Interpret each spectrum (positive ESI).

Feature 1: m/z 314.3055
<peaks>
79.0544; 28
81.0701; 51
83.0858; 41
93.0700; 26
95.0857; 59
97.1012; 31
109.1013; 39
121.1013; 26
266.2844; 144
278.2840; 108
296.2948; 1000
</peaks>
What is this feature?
C19H40NO2+; most likely C19H39NO2 as [M+H]+. No structure assigned.
Annotated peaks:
m/z 296.2948 C19H38NO+ loss of H2O
m/z 278.2840 C19H36N+ loss of 2 H2O
m/z 266.2844 C18H36N+ loss of CH4O2
m/z 95.0857 C7H11+
m/z 83.0858 C6H11+
m/z 81.0701 C6H9+

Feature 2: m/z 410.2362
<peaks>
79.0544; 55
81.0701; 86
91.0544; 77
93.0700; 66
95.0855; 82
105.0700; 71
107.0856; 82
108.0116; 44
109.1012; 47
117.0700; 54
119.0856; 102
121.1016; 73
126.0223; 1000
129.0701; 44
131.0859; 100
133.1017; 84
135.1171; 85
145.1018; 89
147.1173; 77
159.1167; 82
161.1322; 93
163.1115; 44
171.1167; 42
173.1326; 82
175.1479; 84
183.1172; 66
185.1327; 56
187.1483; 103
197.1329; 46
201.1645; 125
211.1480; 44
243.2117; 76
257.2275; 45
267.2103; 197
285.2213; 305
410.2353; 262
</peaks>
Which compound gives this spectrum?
FA 20:5 amide of taurine, C22H35NO4S, [M+H]+ (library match).
Annotated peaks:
m/z 410.2353 C22H36NO4S+ (precursor)
m/z 285.2213 C20H29O+
m/z 267.2103 C20H27+
m/z 243.2117 C18H27+
m/z 211.1480 C16H19+
m/z 201.1645 C15H21+
m/z 197.1329 C15H17+
m/z 187.1483 C14H19+
m/z 185.1327 C14H17+
m/z 183.1172 C14H15+
m/z 175.1479 C13H19+
m/z 173.1326 C13H17+
m/z 171.1167 C13H15+
m/z 163.1115 C11H15O+
m/z 161.1322 C12H17+
m/z 159.1167 C12H15+
m/z 147.1173 C11H15+
m/z 145.1018 C11H13+
m/z 135.1171 C10H15+
m/z 133.1017 C10H13+
m/z 131.0859 C10H11+
m/z 129.0701 C10H9+
m/z 126.0223 C2H8NO3S+
m/z 121.1016 C9H13+
m/z 119.0856 C9H11+
m/z 117.0700 C9H9+
m/z 109.1012 C8H13+
m/z 107.0856 C8H11+
m/z 105.0700 C8H9+
m/z 95.0855 C7H11+
m/z 93.0700 C7H9+
m/z 91.0544 C7H7+
m/z 81.0701 C6H9+
m/z 79.0544 C6H7+

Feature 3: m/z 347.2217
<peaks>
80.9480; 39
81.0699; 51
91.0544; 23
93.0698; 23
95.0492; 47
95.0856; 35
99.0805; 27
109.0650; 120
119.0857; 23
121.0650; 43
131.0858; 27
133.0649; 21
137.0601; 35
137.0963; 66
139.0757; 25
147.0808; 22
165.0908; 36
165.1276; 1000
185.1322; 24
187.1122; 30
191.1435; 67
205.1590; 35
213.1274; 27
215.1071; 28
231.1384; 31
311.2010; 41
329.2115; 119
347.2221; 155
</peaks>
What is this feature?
Ion formula C21H31O4+; adduct and structure open.
Annotated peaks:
m/z 347.2221 C21H31O4+ (precursor)
m/z 329.2115 C21H29O3+ loss of H2O
m/z 311.2010 C21H27O2+ loss of 2 H2O
m/z 191.1435 C13H19O+
m/z 165.1276 C11H17O+
m/z 137.0963 C9H13O+
m/z 121.0650 C8H9O+
m/z 109.0650 C7H9O+
m/z 95.0492 C6H7O+
m/z 81.0699 C6H9+

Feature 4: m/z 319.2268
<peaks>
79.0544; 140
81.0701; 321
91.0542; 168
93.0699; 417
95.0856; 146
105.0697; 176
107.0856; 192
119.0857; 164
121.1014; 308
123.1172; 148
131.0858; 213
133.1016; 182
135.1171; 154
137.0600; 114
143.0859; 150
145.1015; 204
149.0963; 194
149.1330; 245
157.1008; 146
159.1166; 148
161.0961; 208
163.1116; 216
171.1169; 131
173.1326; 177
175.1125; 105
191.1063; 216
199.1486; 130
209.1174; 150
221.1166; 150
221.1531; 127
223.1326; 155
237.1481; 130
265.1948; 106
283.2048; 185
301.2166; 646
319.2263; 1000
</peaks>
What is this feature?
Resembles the [M+H-2H2O]+ spectrum of FA 18:2;O3 (m/z 293.2111); the precursor differs by +C2H2. (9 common, 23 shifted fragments) Ion formula C20H31O3+. Treat the relationship as a lead only. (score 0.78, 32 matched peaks).
Annotated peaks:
m/z 319.2263 C20H31O3+ (precursor)
m/z 301.2166 C20H29O2+ loss of H2O
m/z 265.1948 C20H25+ loss of 3 H2O
m/z 199.1486 C15H19+
m/z 175.1125 C12H15O+
m/z 173.1326 C13H17+
m/z 171.1169 C13H15+
m/z 163.1116 C11H15O+
m/z 161.0961 C11H13O+
m/z 159.1166 C12H15+
m/z 157.1008 C12H13+
m/z 149.1330 C11H17+
m/z 149.0963 C10H13O+
m/z 145.1015 C11H13+
m/z 143.0859 C11H11+
m/z 135.1171 C10H15+
m/z 133.1016 C10H13+
m/z 131.0858 C10H11+
m/z 123.1172 C9H15+
m/z 121.1014 C9H13+
m/z 119.0857 C9H11+
m/z 107.0856 C8H11+
m/z 105.0697 C8H9+
m/z 95.0856 C7H11+
m/z 93.0699 C7H9+
m/z 91.0542 C7H7+
m/z 81.0701 C6H9+
m/z 79.0544 C6H7+

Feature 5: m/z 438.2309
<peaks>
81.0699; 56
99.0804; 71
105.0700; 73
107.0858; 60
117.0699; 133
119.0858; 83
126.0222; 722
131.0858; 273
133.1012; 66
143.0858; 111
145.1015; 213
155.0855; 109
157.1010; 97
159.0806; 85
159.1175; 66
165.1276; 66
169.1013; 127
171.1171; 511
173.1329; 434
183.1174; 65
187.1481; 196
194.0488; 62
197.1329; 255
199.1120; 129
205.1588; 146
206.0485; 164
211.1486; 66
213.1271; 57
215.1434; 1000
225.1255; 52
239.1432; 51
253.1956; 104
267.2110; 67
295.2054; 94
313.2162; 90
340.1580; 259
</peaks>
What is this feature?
Ion formula C23H36NO5S+; adduct and structure open.
Annotated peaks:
m/z 340.1580 C17H26NO4S+ loss of C6H10O
m/z 313.2162 C21H29O2+
m/z 295.2054 C21H27O+
m/z 267.2110 C20H27+
m/z 253.1956 C19H25+
m/z 239.1432 C17H19O+
m/z 215.1434 C15H19O+
m/z 213.1271 C15H17O+
m/z 211.1486 C16H19+
m/z 206.0485 C7H12NO4S+
m/z 205.1588 C14H21O+
m/z 199.1120 C14H15O+
m/z 197.1329 C15H17+
m/z 194.0488 C6H12NO4S+
m/z 187.1481 C14H19+
m/z 183.1174 C14H15+
m/z 173.1329 C13H17+
m/z 171.1171 C13H15+
m/z 169.1013 C13H13+
m/z 165.1276 C11H17O+
m/z 159.1175 C12H15+
m/z 159.0806 C11H11O+
m/z 157.1010 C12H13+
m/z 155.0855 C12H11+
m/z 145.1015 C11H13+
m/z 143.0858 C11H11+
m/z 133.1012 C10H13+
m/z 131.0858 C10H11+
m/z 126.0222 C2H8NO3S+
m/z 119.0858 C9H11+
m/z 117.0699 C9H9+
m/z 107.0858 C8H11+
m/z 105.0700 C8H9+
m/z 99.0804 C6H11O+
m/z 81.0699 C6H9+

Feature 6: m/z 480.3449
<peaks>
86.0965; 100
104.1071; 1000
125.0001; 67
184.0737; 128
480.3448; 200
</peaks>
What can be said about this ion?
Ion formula C24H51NO6P+; adduct and structure open.
Annotated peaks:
m/z 480.3448 C24H51NO6P+ (precursor)
m/z 184.0737 C5H15NO4P+
m/z 125.0001 C2H6O4P+
m/z 104.1071 C5H14NO+
m/z 86.0965 C5H12N+

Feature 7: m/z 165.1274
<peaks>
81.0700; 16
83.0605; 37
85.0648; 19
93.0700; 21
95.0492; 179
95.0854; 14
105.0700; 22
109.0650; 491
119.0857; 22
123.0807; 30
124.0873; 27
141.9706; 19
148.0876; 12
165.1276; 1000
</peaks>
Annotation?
Ion formula C11H17O+; adduct and structure open.
Annotated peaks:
m/z 165.1276 C11H17O+ (precursor)
m/z 123.0807 C8H11O+ loss of C3H6
m/z 119.0857 C9H11+ loss of C2H6O
m/z 109.0650 C7H9O+ loss of C4H8
m/z 105.0700 C8H9+ loss of C3H8O
m/z 95.0492 C6H7O+ loss of C5H10
m/z 93.0700 C7H9+ loss of C4H8O

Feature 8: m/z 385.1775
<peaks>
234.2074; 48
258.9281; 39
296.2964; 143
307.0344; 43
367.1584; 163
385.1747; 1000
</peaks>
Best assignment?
No annotation.

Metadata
Instrument: Q Exactive
Preparation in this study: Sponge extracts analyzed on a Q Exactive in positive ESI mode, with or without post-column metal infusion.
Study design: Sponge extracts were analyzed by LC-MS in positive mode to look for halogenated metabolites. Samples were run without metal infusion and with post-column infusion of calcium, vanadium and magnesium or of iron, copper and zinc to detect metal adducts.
Method: positive mode, Fe/Cu/Zn infusion
Material: sponge extract
Project: 06102022 QE pos-mode
Keywords: sponge, metal, halogen
